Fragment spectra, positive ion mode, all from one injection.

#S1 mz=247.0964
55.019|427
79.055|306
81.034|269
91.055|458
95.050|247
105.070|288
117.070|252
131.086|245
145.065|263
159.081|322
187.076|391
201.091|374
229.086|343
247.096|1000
Ion formula C14H15O4+; adduct and structure open. Confidence 1.00. Collision energy 27.5.
Peak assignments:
247.096 precursor
229.086 C14H13O3+
201.091 C13H13O2+
187.076 C12H11O2+
159.081 C11H11O+
145.065 C10H9O+
131.086 C10H11+
117.070 C9H9+
105.070 C8H9+
95.050 C6H7O+
91.055 C7H7+
81.034 C5H5O+
79.055 C6H7+
55.019 C3H3O+

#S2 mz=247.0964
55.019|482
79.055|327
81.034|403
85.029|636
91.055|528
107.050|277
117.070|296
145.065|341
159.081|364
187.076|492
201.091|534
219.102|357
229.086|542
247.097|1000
Ion formula C14H15O4+; adduct and structure open. Confidence 0.99. Collision energy 27.5.
Peak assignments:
247.097 precursor
229.086 C14H13O3+
219.102 C13H15O3+
201.091 C13H13O2+
187.076 C12H11O2+
159.081 C11H11O+
145.065 C10H9O+
117.070 C9H9+
107.050 C7H7O+
91.055 C7H7+
85.029 C4H5O2+
81.034 C5H5O+
79.055 C6H7+
55.019 C3H3O+

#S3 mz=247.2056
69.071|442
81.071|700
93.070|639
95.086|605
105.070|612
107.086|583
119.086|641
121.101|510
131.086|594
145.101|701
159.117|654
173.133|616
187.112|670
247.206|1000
Ion formula C17H27O+; adduct and structure open. Confidence 1.00. Collision energy 27.5.
Peak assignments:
247.206 precursor
173.133 C13H17+
159.117 C12H15+
145.101 C11H13+
131.086 C10H11+
121.101 C9H13+
119.086 C9H11+
107.086 C8H11+
105.070 C8H9+
95.086 C7H11+
93.070 C7H9+
81.071 C6H9+
69.071 C5H9+

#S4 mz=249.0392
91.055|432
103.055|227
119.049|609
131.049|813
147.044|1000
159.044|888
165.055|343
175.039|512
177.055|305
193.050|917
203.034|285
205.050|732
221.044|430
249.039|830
Ion formula C12H9O6+; adduct and structure open. Confidence 0.99. Collision energy 27.5.
Peak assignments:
249.039 precursor
221.044 C11H9O5+
205.050 C11H9O4+
203.034 C11H7O4+
193.050 C10H9O4+
177.055 C10H9O3+
175.039 C10H7O3+
165.055 C9H9O3+
159.044 C10H7O2+
147.044 C9H7O2+
131.049 C9H7O+
119.049 C8H7O+
103.055 C8H7+

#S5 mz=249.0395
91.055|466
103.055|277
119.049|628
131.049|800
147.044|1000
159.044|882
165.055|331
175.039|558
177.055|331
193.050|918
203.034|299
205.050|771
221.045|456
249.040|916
Ion formula C12H9O6+; adduct and structure open. Confidence 0.99. Collision energy 27.5.
Peak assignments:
249.040 precursor
221.045 C11H9O5+
205.050 C11H9O4+
203.034 C11H7O4+
193.050 C10H9O4+
177.055 C10H9O3+
175.039 C10H7O3+
165.055 C9H9O3+
159.044 C10H7O2+
147.044 C9H7O2+
131.049 C9H7O+
119.049 C8H7O+
103.055 C8H7+

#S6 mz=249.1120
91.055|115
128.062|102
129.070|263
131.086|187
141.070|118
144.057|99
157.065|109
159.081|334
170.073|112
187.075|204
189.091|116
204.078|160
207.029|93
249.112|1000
Ion formula C14H17O4+; adduct and structure open. Confidence 1.00. Collision energy 27.5.
Peak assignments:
249.112 precursor
204.078 C12H12O3+•
189.091 C12H13O2+
187.075 C12H11O2+
170.073 C12H10O+•
159.081 C11H11O+
157.065 C11H9O+
144.057 C10H8O+•
141.070 C11H9+
131.086 C10H11+
129.070 C10H9+
128.062 C10H8+•
91.055 C7H7+

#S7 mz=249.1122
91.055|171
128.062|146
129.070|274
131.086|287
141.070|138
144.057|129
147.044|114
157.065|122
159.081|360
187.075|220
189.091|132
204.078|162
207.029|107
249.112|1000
Ion formula C14H17O4+; adduct and structure open. Confidence 1.00. Collision energy 27.5.
Peak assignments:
249.112 precursor
204.078 C12H12O3+•
189.091 C12H13O2+
187.075 C12H11O2+
159.081 C11H11O+
157.065 C11H9O+
147.044 C9H7O2+
144.057 C10H8O+•
141.070 C11H9+
131.086 C10H11+
129.070 C10H9+
128.062 C10H8+•
91.055 C7H7+

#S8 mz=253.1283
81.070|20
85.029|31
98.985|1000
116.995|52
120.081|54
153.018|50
No annotation. Collision energy 27.5.

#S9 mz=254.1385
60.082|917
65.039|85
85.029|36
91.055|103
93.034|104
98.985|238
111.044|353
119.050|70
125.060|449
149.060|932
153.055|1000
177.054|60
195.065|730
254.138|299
Ion formula C13H20NO4+; adduct and structure open. Confidence 1.00. Collision energy 27.5.
Peak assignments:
254.138 precursor
195.065 C10H11O4+
177.054 C10H9O3+
153.055 C8H9O3+
149.060 C9H9O2+
125.060 C7H9O2+
119.050 C8H7O+
111.044 C6H7O2+
93.034 C6H5O+
91.055 C7H7+
65.039 C5H5+
60.082 C3H10N+

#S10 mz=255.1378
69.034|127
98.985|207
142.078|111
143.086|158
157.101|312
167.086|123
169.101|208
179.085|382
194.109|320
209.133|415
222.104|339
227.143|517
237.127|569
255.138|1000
Ion formula C17H19O2+; adduct and structure open. Confidence 0.99. Collision energy 27.5.
Peak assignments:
255.138 precursor
237.127 C17H17O+
227.143 C16H19O+
222.104 C16H14O+•
209.133 C16H17+
194.109 C15H14+•
179.085 C14H11+
169.101 C13H13+
167.086 C13H11+
157.101 C12H13+
143.086 C11H11+
142.078 C11H10+•
69.034 C4H5O+

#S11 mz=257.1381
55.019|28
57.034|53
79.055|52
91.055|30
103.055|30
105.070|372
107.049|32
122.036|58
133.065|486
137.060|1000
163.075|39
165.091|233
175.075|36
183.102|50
Ion C13H21O5+, likely [M+H]+ of C13H20O5; structure open. Confidence 0.99. Collision energy 27.5.
Peak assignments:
183.102 C10H15O3+
165.091 C10H13O2+
137.060 C8H9O2+
133.065 C9H9O+
105.070 C8H9+
79.055 C6H7+
57.034 C3H5O+
Candidates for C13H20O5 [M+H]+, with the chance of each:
2-[4-(3-Hydroxypropyl)-2-methoxyphenoxy]-1,3-propanediol, COc1cc(CCCO)ccc1OC(CO)CO, p=0.50
none of these, p=0.50

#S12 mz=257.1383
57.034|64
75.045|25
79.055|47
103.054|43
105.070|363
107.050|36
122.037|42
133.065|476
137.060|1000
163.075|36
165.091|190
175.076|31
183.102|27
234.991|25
Ion C13H21O5+, likely [M+H]+ of C13H20O5; structure open. Confidence 0.99. Collision energy 27.5.
Peak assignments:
165.091 C10H13O2+
137.060 C8H9O2+
133.065 C9H9O+
105.070 C8H9+
103.054 C8H7+
79.055 C6H7+
57.034 C3H5O+
Candidates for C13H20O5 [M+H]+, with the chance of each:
2-[4-(3-Hydroxypropyl)-2-methoxyphenoxy]-1,3-propanediol, COc1cc(CCCO)ccc1OC(CO)CO, p=0.50
none of these, p=0.50

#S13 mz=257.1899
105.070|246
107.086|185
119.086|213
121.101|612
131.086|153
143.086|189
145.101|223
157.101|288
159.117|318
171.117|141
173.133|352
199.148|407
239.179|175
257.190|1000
Ion formula C18H25O+; adduct and structure open. Confidence 1.00. Collision energy 27.5.
Peak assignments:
257.190 precursor
239.179 C18H23+
199.148 C15H19+
173.133 C13H17+
171.117 C13H15+
159.117 C12H15+
157.101 C12H13+
145.101 C11H13+
143.086 C11H11+
131.086 C10H11+
121.101 C9H13+
119.086 C9H11+
107.086 C8H11+
105.070 C8H9+

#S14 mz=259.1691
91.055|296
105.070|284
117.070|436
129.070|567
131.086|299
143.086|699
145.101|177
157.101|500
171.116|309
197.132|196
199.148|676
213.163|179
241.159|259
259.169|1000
Ion formula C17H23O2+; adduct and structure open. Class: Prenol lipids. Confidence 1.00. Collision energy 27.5.
Peak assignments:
259.169 precursor
241.159 C17H21O+
213.163 C16H21+
199.148 C15H19+
197.132 C15H17+
171.116 C13H15+
157.101 C12H13+
145.101 C11H13+
143.086 C11H11+
131.086 C10H11+
129.070 C10H9+
117.070 C9H9+
105.070 C8H9+
91.055 C7H7+

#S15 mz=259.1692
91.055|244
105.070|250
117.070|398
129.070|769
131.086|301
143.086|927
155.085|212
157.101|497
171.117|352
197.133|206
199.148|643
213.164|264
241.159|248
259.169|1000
Ion formula C17H23O2+; adduct and structure open. Confidence 1.00. Collision energy 27.5.
Peak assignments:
259.169 precursor
241.159 C17H21O+
213.164 C16H21+
199.148 C15H19+
197.133 C15H17+
171.117 C13H15+
157.101 C12H13+
155.085 C12H11+
143.086 C11H11+
131.086 C10H11+
129.070 C10H9+
117.070 C9H9+
105.070 C8H9+
91.055 C7H7+

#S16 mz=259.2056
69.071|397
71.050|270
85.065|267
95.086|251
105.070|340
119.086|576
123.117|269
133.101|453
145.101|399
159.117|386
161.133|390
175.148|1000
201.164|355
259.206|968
Ion formula C18H27O+; adduct and structure open. Confidence 1.00. Collision energy 27.5.
Peak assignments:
259.206 precursor
201.164 C15H21+
175.148 C13H19+
161.133 C12H17+
159.117 C12H15+
145.101 C11H13+
133.101 C10H13+
123.117 C9H15+
119.086 C9H11+
105.070 C8H9+
95.086 C7H11+
85.065 C5H9O+
71.050 C4H7O+
69.071 C5H9+

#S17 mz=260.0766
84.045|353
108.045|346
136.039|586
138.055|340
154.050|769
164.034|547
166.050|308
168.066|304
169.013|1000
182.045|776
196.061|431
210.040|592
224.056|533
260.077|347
Ion formula C10H14NO7+; adduct and structure open. Confidence 1.00. Collision energy 27.5.
Peak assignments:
260.077 precursor
224.056 C10H10NO5+
210.040 C9H8NO5+
196.061 C9H10NO4+
182.045 C8H8NO4+
169.013 C7H5O5+
168.066 C8H10NO3+
166.050 C8H8NO3+
164.034 C8H6NO3+
154.050 C7H8NO3+
138.055 C7H8NO2+
136.039 C7H6NO2+
108.045 C6H6NO+
84.045 C4H6NO+

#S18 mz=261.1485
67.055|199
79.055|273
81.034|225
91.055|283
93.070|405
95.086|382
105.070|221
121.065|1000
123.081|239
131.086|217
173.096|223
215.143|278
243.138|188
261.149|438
Ion formula C16H21O3+; adduct and structure open. Confidence 0.99. Collision energy 27.5.
Peak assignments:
261.149 precursor
243.138 C16H19O2+
215.143 C15H19O+
173.096 C12H13O+
131.086 C10H11+
123.081 C8H11O+
121.065 C8H9O+
105.070 C8H9+
95.086 C7H11+
93.070 C7H9+
91.055 C7H7+
81.034 C5H5O+
79.055 C6H7+
67.055 C5H7+

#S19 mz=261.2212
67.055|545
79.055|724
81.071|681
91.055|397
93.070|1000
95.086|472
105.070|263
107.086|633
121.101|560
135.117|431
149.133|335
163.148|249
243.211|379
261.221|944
Ion formula C18H29O+; adduct and structure open. Confidence 1.00. Collision energy 27.5.
Peak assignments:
261.221 precursor
243.211 C18H27+
163.148 C12H19+
149.133 C11H17+
135.117 C10H15+
121.101 C9H13+
107.086 C8H11+
105.070 C8H9+
95.086 C7H11+
93.070 C7H9+
91.055 C7H7+
81.071 C6H9+
79.055 C6H7+
67.055 C5H7+

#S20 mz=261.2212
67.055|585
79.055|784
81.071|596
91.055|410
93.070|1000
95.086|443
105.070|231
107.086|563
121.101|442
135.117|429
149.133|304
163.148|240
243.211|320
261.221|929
Ion formula C18H29O+; adduct and structure open. Confidence 1.00. Collision energy 27.5.
Peak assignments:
261.221 precursor
243.211 C18H27+
163.148 C12H19+
149.133 C11H17+
135.117 C10H15+
121.101 C9H13+
107.086 C8H11+
105.070 C8H9+
95.086 C7H11+
93.070 C7H9+
91.055 C7H7+
81.071 C6H9+
79.055 C6H7+
67.055 C5H7+

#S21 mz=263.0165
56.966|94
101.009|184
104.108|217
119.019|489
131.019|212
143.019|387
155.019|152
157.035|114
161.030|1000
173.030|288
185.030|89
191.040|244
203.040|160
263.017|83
Unassigned. Collision energy 27.5.

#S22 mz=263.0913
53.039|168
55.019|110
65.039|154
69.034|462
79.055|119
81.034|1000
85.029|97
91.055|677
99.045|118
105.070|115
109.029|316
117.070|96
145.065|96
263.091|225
Ion formula C14H15O5+; adduct and structure open. Confidence 0.99. Collision energy 27.5.
Peak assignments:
263.091 precursor
145.065 C10H9O+
117.070 C9H9+
109.029 C6H5O2+
105.070 C8H9+
99.045 C5H7O2+
91.055 C7H7+
85.029 C4H5O2+
81.034 C5H5O+
79.055 C6H7+
69.034 C4H5O+
65.039 C5H5+
55.019 C3H3O+
53.039 C4H5+

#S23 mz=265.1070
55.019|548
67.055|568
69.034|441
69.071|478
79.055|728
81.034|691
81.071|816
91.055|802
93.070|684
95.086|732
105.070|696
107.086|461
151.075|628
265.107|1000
Ion formula C14H17O5+; adduct and structure open. Confidence 0.99. Collision energy 27.5.
Peak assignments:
265.107 precursor
151.075 C9H11O2+
107.086 C8H11+
105.070 C8H9+
95.086 C7H11+
93.070 C7H9+
91.055 C7H7+
81.071 C6H9+
81.034 C5H5O+
79.055 C6H7+
69.071 C5H9+
69.034 C4H5O+
67.055 C5H7+
55.019 C3H3O+

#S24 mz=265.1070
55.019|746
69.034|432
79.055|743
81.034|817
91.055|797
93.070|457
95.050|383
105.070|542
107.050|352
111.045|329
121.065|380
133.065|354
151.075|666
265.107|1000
Ion formula C14H17O5+; adduct and structure open. Confidence 1.00. Collision energy 27.5.
Peak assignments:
265.107 precursor
151.075 C9H11O2+
133.065 C9H9O+
121.065 C8H9O+
111.045 C6H7O2+
107.050 C7H7O+
105.070 C8H9+
95.050 C6H7O+
93.070 C7H9+
91.055 C7H7+
81.034 C5H5O+
79.055 C6H7+
69.034 C4H5O+
55.019 C3H3O+

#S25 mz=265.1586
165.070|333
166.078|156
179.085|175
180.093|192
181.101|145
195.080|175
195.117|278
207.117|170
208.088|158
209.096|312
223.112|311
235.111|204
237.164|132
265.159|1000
Ion formula C19H21O+; adduct and structure open. Confidence 0.99. Collision energy 27.5.
Peak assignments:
265.159 precursor
237.164 C18H21+
235.111 C17H15O+
223.112 C16H15O+
209.096 C15H13O+
208.088 C15H12O+•
207.117 C16H15+
195.117 C15H15+
195.080 C14H11O+
181.101 C14H13+
180.093 C14H12+•
179.085 C14H11+
166.078 C13H10+•
165.070 C13H9+

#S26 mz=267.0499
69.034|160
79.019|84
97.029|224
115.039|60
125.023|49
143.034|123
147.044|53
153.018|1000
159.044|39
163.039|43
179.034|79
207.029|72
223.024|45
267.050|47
Ion formula C12H11O7+; adduct and structure open. Confidence 0.99. Collision energy 27.5.
Peak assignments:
267.050 precursor
223.024 C10H7O6+
207.029 C10H7O5+
179.034 C9H7O4+
163.039 C9H7O3+
153.018 C7H5O4+
147.044 C9H7O2+
143.034 C6H7O4+
125.023 C6H5O3+
115.039 C5H7O3+
97.029 C5H5O2+
79.019 C5H3O+
69.034 C4H5O+

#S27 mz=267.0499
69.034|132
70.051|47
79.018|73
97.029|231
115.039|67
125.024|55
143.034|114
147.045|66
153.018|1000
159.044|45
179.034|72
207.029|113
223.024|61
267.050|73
Ion formula C12H11O7+; adduct and structure open. Confidence 0.99. Collision energy 27.5.
Peak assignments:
267.050 precursor
223.024 C10H7O6+
207.029 C10H7O5+
179.034 C9H7O4+
159.044 C10H7O2+
153.018 C7H5O4+
147.045 C9H7O2+
143.034 C6H7O4+
125.024 C6H5O3+
115.039 C5H7O3+
97.029 C5H5O2+
79.018 C5H3O+
69.034 C4H5O+

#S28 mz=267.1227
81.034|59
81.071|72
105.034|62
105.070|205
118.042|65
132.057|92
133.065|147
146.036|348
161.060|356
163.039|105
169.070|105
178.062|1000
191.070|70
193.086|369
Ion formula C14H19O5+; adduct and structure open. Confidence 0.99. Collision energy 27.5.
Peak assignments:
193.086 C11H13O3+
191.070 C11H11O3+
178.062 C10H10O3+•
163.039 C9H7O3+
161.060 C10H9O2+
146.036 C9H6O2+•
133.065 C9H9O+
105.070 C8H9+
105.034 C7H5O+
81.071 C6H9+
81.034 C5H5O+

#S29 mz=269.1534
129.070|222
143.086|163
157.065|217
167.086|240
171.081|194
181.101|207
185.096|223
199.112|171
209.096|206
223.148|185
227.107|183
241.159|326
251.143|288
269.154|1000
Ion formula C18H21O2+; adduct and structure open. Confidence 0.99. Collision energy 27.5.
Peak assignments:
269.154 precursor
251.143 C18H19O+
241.159 C17H21O+
227.107 C15H15O2+
223.148 C17H19+
209.096 C15H13O+
199.112 C14H15O+
185.096 C13H13O+
181.101 C14H13+
171.081 C12H11O+
167.086 C13H11+
157.065 C11H9O+
143.086 C11H11+
129.070 C10H9+

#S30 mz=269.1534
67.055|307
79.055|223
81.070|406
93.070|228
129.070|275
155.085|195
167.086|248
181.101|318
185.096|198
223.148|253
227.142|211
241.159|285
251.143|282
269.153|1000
Ion formula C18H21O2+; adduct and structure open. Confidence 0.99. Collision energy 27.5.
Peak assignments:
269.153 precursor
251.143 C18H19O+
241.159 C17H21O+
227.142 C16H19O+
223.148 C17H19+
185.096 C13H13O+
181.101 C14H13+
167.086 C13H11+
155.085 C12H11+
129.070 C10H9+
93.070 C7H9+
81.070 C6H9+
79.055 C6H7+
67.055 C5H7+

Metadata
Source given for the study: Triadica sebifera
Instrument: Q Exactive
Data set: Reference metabolome of Triadica sebifera, several tissues, redundant spectra removed
